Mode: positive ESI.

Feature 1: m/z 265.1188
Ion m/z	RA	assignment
81.0706	3
83.0609	7	C4H7N2+
84.0450	48	C4H6NO+
91.0547	34	C7H7+ benzyl/tropylium
93.0705	3
101.0713	4	C4H9N2O+
129.0659	11	C5H9N2O2+
130.0501	100	C5H8NO3+ (piece *C(CCC(N)=O)C(=O)O)
136.0759	15	C8H10NO+ (piece *NC(=O)Cc1ccccc1)
147.0763	10	C5H11N2O3+ (piece *NC(CCC(N)=O)C(=O)O)
265.1174	3	C13H17N2O4+ (precursor)
Call: Putatively Phenylacetylglutamine (C13H16N2O4, [M+H]+): c1ccccc1CC(=O)NC(CCC(N)=O)C(=O)O. Class: Organic acids and derivatives / Carboxylic acids and derivatives. RT = 122 s

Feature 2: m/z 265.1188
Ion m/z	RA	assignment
83.0609	9	C4H7N2+
84.0449	49	C4H6NO+
91.0547	36	C7H7+ benzyl/tropylium
95.0859	3
101.0714	4	C4H9N2O+
129.0659	11	C5H9N2O2+
130.0500	100	C5H8NO3+ (piece *C(CCC(N)=O)C(=O)O)
136.0757	15	C8H10NO+ (piece *NC(=O)Cc1ccccc1)
147.0764	10	C5H11N2O3+ (piece *NC(CCC(N)=O)C(=O)O)
247.1329	3
248.0915	3	C13H14NO4+ (NH3 lost)
265.1166	4	C13H17N2O4+ (precursor)
Call: Level 2: Phenylacetylglutamine | C13H16N2O4 | [M+H]+ | NC(=O)CCC(NC(=O)Cc1ccccc1)C(=O)O. Compound class: Organic acids and derivatives > Carboxylic acids and derivatives. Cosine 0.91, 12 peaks. RT = 122 s

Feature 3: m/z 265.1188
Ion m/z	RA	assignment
83.0609	6	C4H7N2+
84.0449	49	C4H6NO+
91.0547	30	C7H7+ benzyl/tropylium
93.0703	3
101.0715	3	C4H9N2O+
129.0659	12	C5H9N2O2+
130.0500	100	C5H8NO3+ (piece *C(CCC(N)=O)C(=O)O)
136.0759	14	C8H10NO+ (piece *NC(=O)Cc1ccccc1)
147.0764	11	C5H11N2O3+ (piece *NC(CCC(N)=O)C(=O)O)
248.0912	3	C13H14NO4+ (NH3 lost)
265.1172	3	C13H17N2O4+ (precursor)
Call: Phenylacetylglutamine, C13H16N2O4, [M+H]+, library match (level 2). SMILES NC(=O)CCC(NC(=O)Cc1ccccc1)C(=O)O. Class: Organic acids and derivatives / Carboxylic acids and derivatives. RT = 123 s

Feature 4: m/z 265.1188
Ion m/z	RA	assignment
83.0609	7	C4H7N2+
84.0449	44	C4H6NO+
91.0547	31	C7H7+ benzyl/tropylium
93.0703	5
101.0713	4	C4H9N2O+
129.0659	12	C5H9N2O2+
130.0500	100	C5H8NO3+ (piece *C(CCC(N)=O)C(=O)O)
136.0759	15	C8H10NO+ (piece *NC(=O)Cc1ccccc1)
147.0764	9	C5H11N2O3+ (piece *NC(CCC(N)=O)C(=O)O)
265.1166	4	C13H17N2O4+ (precursor)
Call: Putatively Phenylacetylglutamine (C13H16N2O4, [M+H]+): NC(=O)CCC(NC(=O)Cc1ccccc1)C(=O)O Stereochemistry is not determined. Class: Organic acids and derivatives / Carboxylic acids and derivatives. RT = 124 s

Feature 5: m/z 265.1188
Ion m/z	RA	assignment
83.0609	9	C4H7N2+
84.0449	52	C4H6NO+
91.0547	36	C7H7+ benzyl/tropylium
93.0705	4
95.0860	3
99.0444	3
101.0713	4	C4H9N2O+
129.0659	13	C5H9N2O2+
130.0500	100	C5H8NO3+ (piece *C(CCC(N)=O)C(=O)O)
136.0758	16	C8H10NO+ (piece *NC(=O)Cc1ccccc1)
147.0765	10	C5H11N2O3+ (piece *NC(CCC(N)=O)C(=O)O)
248.0919	3	C13H14NO4+ (NH3 lost)
265.1167	4	C13H17N2O4+ (precursor)
Call: Neutral formula C13H16N2O4 ([M+H]+); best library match Phenylacetylglutamine, SMILES NC(=O)CCC(NC(=O)Cc1ccccc1)C(=O)O. Belongs to Organic acids and derivatives / Carboxylic acids and derivatives. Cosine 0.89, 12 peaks. RT = 124 s

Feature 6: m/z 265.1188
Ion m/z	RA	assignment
81.0706	3
83.0609	7	C4H7N2+
84.0449	49	C4H6NO+
91.0547	31	C7H7+ benzyl/tropylium
93.0702	3
101.0715	3	C4H9N2O+
129.0660	12	C5H9N2O2+
130.0500	100	C5H8NO3+ (piece *C(CCC(N)=O)C(=O)O)
136.0758	14	C8H10NO+ (piece *NC(=O)Cc1ccccc1)
147.0764	11	C5H11N2O3+ (piece *NC(CCC(N)=O)C(=O)O)
265.1166	3	C13H17N2O4+ (precursor)
Call: C13H16N2O4, seen as [M+H]+. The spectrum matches Phenylacetylglutamine, NC(=O)CCC(NC(=O)Cc1ccccc1)C(=O)O (MSI level 2). Belongs to Organic acids and derivatives > Carboxylic acids and derivatives. RT = 125 s

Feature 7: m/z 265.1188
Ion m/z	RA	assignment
81.0704	4
83.0608	6	C4H7N2+
84.0449	48	C4H6NO+
91.0547	33	C7H7+ benzyl/tropylium
93.0702	4
95.0860	3
99.0443	3
101.0712	4	C4H9N2O+
129.0659	12	C5H9N2O2+
130.0500	100	C5H8NO3+ (piece *C(CCC(N)=O)C(=O)O)
136.0758	13	C8H10NO+ (piece *NC(=O)Cc1ccccc1)
147.0763	10	C5H11N2O3+ (piece *NC(CCC(N)=O)C(=O)O)
247.1326	3
265.1163	3	C13H17N2O4+ (precursor)
Call: Putatively Phenylacetylglutamine (C13H16N2O4, [M+H]+): NC(=O)CCC(NC(=O)Cc1ccccc1)C(=O)O. (Organic acids and derivatives / Carboxylic acids and derivatives). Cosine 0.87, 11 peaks. RT = 126 s

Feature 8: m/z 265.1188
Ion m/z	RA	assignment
81.0705	4
83.0609	6	C4H7N2+
84.0449	48	C4H6NO+
91.0547	33	C7H7+ benzyl/tropylium
93.0703	5
99.0445	3
101.0713	3	C4H9N2O+
109.0651	4
129.0659	11	C5H9N2O2+
130.0500	100	C5H8NO3+ (piece *C(CCC(N)=O)C(=O)O)
135.0804	3
136.0758	14	C8H10NO+ (piece *NC(=O)Cc1ccccc1)
147.0764	10	C5H11N2O3+ (piece *NC(CCC(N)=O)C(=O)O)
247.1331	5
Call: [M+H]+, C13H16N2O4, O=C(N)CCC(NC(=O)Cc1ccccc1)C(=O)O, Phenylacetylglutamine [level 2]. Compound class: Organic acids and derivatives > Carboxylic acids and derivatives. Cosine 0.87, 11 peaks. RT = 126 s

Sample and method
Source given for the study: chemicals
Instrument: Q Exactive Plus
Dose: 100 uM
Setting: Metal surface
Time: 45 min
Material: phenylacetyl L-glutamine
Study: Swabbing Project Massive Documents data
Repository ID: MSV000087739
